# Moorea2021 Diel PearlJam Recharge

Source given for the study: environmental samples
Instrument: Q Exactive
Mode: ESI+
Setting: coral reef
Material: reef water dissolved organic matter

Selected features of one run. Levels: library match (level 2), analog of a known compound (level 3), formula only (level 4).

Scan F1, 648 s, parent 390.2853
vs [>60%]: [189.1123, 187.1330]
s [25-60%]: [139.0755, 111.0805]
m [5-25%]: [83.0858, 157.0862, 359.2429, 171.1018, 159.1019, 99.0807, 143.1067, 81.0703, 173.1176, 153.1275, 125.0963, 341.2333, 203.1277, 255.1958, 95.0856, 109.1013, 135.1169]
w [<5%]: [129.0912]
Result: Peaks explained: 189.1123 C9H17O4+, 187.1330 C10H19O3+. The ion is C20H40NO6+. Estimated probability 0.98.

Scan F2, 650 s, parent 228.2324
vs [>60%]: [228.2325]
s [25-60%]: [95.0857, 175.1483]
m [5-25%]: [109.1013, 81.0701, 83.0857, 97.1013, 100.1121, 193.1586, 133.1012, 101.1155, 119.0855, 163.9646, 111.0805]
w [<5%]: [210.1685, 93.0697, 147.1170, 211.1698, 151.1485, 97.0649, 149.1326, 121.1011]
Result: Main product ions: 109.1013 C8H13+, 95.0857 C7H11+, 81.0701 C6H9+. Ion C14H30NO+, likely [M+H]+ of C14H29NO; structure open. Estimated probability 0.93.
Chance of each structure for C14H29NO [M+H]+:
  2-aminotetradec-3-en-1-ol, CCCCCCCCCCC=CC(N)CO, p=27%
  something else, p=73%

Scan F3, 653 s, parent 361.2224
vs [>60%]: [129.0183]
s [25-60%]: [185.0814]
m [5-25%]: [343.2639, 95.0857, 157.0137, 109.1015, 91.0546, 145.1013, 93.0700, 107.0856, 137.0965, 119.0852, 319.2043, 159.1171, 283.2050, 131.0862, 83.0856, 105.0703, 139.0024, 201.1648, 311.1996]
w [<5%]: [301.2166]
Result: [M+H]+ of C18H32O7: Tributyl citrate, CCCCOC(=O)CC(O)(CC(=O)OCCCC)C(=O)OCCCC, or an isomer much like it. Likely class: Carboxylic acids and derivatives. Estimated probability 0.94.
Chance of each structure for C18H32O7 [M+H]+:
  Tributyl citrate, CCCCOC(=O)CC(O)(CC(=O)OCCCC)C(=O)OCCCC, p=28%
  tris(2-methylpropyl) 2-hydroxypropane-1,2,3-tricarboxylate, CC(C)COC(=O)CC(O)(CC(=O)OCC(C)C)C(=O)OCC(C)C, p=4%
  something else, p=68%

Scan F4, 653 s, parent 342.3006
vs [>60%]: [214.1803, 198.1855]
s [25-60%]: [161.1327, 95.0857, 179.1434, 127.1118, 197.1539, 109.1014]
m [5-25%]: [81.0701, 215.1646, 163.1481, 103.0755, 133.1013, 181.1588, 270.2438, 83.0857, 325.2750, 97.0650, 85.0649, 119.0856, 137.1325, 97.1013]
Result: Fragment formulas: 214.1803 C12H24NO2+, 198.1855 C12H24NO+, 161.1327 C12H17+. The ion is C20H40NO3+. Estimated probability 0.91.

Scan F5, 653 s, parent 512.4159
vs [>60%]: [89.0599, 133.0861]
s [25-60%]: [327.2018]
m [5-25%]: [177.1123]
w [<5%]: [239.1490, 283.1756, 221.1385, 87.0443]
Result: Fragments: 327.2018 C14H31O8+, 177.1123 C8H17O4+, 133.0861 C6H13O3+, 89.0599 C4H9O2+. Ion C26H58NO8+, likely [M+NH4]+ of C26H54O8; structure open. Estimated probability 0.96.
Chance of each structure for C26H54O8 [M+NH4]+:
  Dodecylheptaglycol, CCCCCCCCCCCCOCCOCCOCCOCCOCCOCCOCCO, p=30%
  CCCCCCCCCCC(C)OCCOCCOCCOCCOCCOCCOCCO (in silico), p=5%
  something else, p=65%

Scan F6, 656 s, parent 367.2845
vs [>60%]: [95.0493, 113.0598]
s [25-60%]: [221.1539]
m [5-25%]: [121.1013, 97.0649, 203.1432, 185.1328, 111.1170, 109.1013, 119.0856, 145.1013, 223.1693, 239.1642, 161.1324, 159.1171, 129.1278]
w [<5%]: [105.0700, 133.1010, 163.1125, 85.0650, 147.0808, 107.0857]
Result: Peaks explained: 221.1539 C14H21O2+, 185.1328 C14H17+, 121.1013 C9H13+, 113.0598 C6H9O2+, 97.0649 C6H9O+, 95.0493 C6H7O+. The ion is C22H39O4+. Estimated probability 0.95.

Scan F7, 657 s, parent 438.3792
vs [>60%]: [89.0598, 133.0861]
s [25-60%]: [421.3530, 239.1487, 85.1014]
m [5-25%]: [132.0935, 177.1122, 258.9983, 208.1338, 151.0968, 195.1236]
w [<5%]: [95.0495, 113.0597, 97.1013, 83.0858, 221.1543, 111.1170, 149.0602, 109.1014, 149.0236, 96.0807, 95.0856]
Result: Fragments: 421.3530 C23H49O6+, 239.1487 C10H23O6+. Ion C23H52NO6+, likely [M+NH4]+ of C23H48O6; structure open. Likely class: Organooxygen compounds. Estimated probability 0.96.
Chance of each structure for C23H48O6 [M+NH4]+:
  2-[2-[2-[2-(2-tridecoxyethoxy)ethoxy]ethoxy]ethoxy]ethanol, CCCCCCCCCCCCCOCCOCCOCCOCCOCCO, p=30%
  something else, p=70%

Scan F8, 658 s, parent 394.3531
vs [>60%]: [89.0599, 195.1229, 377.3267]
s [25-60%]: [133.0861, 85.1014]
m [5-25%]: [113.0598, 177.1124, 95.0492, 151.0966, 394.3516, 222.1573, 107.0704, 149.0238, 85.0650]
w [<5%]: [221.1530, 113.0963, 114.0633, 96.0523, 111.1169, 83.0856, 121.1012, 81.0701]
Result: Main product ions: 377.3267 C21H45O5+, 195.1229 C8H19O5+. Ion C21H48NO5+, likely [M+NH4]+ of C21H44O5; structure open. Likely class: Organooxygen compounds. Estimated probability 0.96.
Chance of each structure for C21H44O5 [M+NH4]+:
  2-[2-[2-(2-tridecoxyethoxy)ethoxy]ethoxy]ethanol, CCCCCCCCCCCCCOCCOCCOCCOCCO, p=39%
  2-[2-[2-[2-(11-methyldodecoxy)ethoxy]ethoxy]ethoxy]ethanol, CC(C)CCCCCCCCCCOCCOCCOCCOCCO, p=11%
  CCCCCCCCCC(C)CCOCCOCCOCCOCCO (in silico), p=3%
  something else, p=47%

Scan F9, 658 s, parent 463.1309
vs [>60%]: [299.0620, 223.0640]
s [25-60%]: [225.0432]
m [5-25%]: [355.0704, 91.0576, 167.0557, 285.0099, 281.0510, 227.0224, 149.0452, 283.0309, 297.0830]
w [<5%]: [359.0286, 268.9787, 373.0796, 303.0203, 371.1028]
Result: Assigned ions: 373.0796 C19H12F3N2O3+, 303.0203 C15H6F3N2S+, 299.0620 C16H9F2N2O2+, 91.0576 C4H11S+. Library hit: CC1CN(c2ccc(OC(F)(F)F)cc2)CC(C)N1S(=O)(=O)c1cccc2c1CC(C(=O)O)C2; C23H25F3N2O5S; [M+H-2H2O]+.

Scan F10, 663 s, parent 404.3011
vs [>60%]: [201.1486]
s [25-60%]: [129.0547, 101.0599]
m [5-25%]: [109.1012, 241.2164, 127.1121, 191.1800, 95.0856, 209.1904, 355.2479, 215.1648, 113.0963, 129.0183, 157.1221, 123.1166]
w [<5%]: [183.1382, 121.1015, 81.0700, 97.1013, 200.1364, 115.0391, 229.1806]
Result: Main product ions: 201.1486 C11H21O3+, 129.0547 C6H9O3+, 101.0599 C5H9O2+. Ion C21H42NO6+, likely [M+NH4]+ of C21H38O6; structure open. Estimated probability 0.90.

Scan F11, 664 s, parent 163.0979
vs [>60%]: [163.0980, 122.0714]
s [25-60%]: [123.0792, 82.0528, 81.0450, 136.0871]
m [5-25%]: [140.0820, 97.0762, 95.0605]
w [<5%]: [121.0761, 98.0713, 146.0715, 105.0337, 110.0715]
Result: Main product ions: 122.0714 C6H8N3+, 81.0450 C4H5N2+. The ion is C8H11N4+. Estimated probability 1.00.

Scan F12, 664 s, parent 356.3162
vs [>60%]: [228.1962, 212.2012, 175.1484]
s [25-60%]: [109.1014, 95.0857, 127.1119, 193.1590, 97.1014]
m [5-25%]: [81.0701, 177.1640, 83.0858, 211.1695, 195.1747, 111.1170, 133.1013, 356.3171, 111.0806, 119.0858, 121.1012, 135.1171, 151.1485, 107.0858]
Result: Peaks explained: 228.1962 C13H26NO2+, 212.2012 C13H26NO+, 175.1484 C13H19+. The ion is C21H42NO3+. Estimated probability 0.94.

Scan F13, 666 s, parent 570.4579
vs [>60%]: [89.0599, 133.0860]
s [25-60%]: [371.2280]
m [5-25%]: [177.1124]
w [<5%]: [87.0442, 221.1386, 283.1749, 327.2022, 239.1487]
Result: Fragments: 371.2280 C16H35O9+, 177.1124 C8H17O4+, 133.0860 C6H13O3+, 89.0599 C4H9O2+. Ion C29H64NO9+, likely [M+NH4]+ of C29H60O9; structure open. Likely class: Organooxygen compounds. Estimated probability 0.96.
Chance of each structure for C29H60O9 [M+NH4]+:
  CCCCCCCCCCCC(C)OCCOCCOCCOCCOCCOCCOCCOCCO, p=26%
  CCCCCCCCCCCCCOCCOCCOCCOCCOCCOCCOCCOCCO, p=14%
  CCCCCCCCCCC(CC)OCCOCCOCCOCCOCCOCCOCCOCCO (in silico), p=4%
  CCCCCCC(CCCCCC)OCCOCCOCCOCCOCCOCCOCCOCCO (in silico), p=3%
  something else, p=53%

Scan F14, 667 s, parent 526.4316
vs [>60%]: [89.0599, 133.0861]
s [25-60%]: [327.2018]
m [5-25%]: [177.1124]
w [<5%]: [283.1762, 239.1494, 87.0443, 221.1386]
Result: Peaks explained: 327.2018 C14H31O8+, 283.1762 C12H27O7+. Ion C27H60NO8+, likely [M+NH4]+ of C27H56O8; structure open. Likely class: Organooxygen compounds. Estimated probability 0.99.
Chance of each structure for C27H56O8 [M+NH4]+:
  CCCCCCCCCCCCCOCCOCCOCCOCCOCCOCCOCCO, p=19%
  CCCCCCCCCCCC(C)OCCOCCOCCOCCOCCOCCOCCO (in silico), p=10%
  something else, p=71%

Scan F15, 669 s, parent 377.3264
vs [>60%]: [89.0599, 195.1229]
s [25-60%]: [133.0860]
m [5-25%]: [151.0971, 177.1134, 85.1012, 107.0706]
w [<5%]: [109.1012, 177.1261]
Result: Ion C21H45O5+, likely [M+H]+ of C21H44O5; structure open. Likely class: Organooxygen compounds. Estimated probability 0.97.
Chance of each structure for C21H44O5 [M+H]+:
  2-[2-[2-(2-tridecoxyethoxy)ethoxy]ethoxy]ethanol, CCCCCCCCCCCCCOCCOCCOCCOCCO, p=46%
  2-[2-[2-[2-(11-methyldodecoxy)ethoxy]ethoxy]ethoxy]ethanol, CC(C)CCCCCCCCCCOCCOCCOCCOCCO, p=3%
  something else, p=51%

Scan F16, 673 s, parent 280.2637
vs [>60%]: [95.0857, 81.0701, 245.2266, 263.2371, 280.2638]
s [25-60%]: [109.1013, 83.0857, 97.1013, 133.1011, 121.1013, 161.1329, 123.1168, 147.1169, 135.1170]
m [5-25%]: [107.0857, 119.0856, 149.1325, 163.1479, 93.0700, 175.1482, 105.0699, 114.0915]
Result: Fragments: 263.2371 C18H31O+, 245.2266 C18H29+, 95.0857 C7H11+, 81.0701 C6H9+. The ion is C18H34NO+. Likely class: Fatty Acyls. Estimated probability 0.99.

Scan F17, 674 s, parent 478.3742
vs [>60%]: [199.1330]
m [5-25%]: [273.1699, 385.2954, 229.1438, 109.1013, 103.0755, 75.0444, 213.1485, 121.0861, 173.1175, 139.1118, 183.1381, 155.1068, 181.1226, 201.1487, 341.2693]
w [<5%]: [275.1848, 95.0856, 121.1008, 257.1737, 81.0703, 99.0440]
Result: Assigned ions: 385.2954 C22H41O5+, 199.1330 C11H19O3+. Ion C25H52NO7+, likely [M+NH4]+ of C25H48O7; structure open. Estimated probability 0.93.

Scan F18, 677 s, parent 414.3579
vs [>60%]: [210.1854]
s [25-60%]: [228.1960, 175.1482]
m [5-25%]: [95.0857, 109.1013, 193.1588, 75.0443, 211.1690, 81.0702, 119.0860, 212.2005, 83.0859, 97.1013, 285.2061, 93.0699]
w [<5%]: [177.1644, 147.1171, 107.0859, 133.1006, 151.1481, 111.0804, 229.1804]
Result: Assigned ions: 228.1960 C13H26NO2+, 210.1854 C13H24NO+, 175.1482 C13H19+. Best ion formula, uncertain: C24H48NO4+. Estimated probability 0.85.

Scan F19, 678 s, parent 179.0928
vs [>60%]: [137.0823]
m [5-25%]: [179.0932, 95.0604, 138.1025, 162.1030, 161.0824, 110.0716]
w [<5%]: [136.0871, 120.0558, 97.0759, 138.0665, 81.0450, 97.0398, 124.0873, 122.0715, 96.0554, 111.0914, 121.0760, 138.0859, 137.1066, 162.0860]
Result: The ion is C8H11N4O+. Estimated probability 0.96.

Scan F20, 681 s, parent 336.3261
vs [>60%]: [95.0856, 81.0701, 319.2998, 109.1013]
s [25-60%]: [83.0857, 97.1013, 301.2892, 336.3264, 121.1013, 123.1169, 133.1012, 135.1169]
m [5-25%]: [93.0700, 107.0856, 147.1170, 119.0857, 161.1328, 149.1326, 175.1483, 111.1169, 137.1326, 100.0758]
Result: Fragment formulas: 95.0856 C7H11+, 81.0701 C6H9+. Ion C22H42NO+, likely [M+H]+ of C22H41NO; structure open. Estimated probability 0.95.
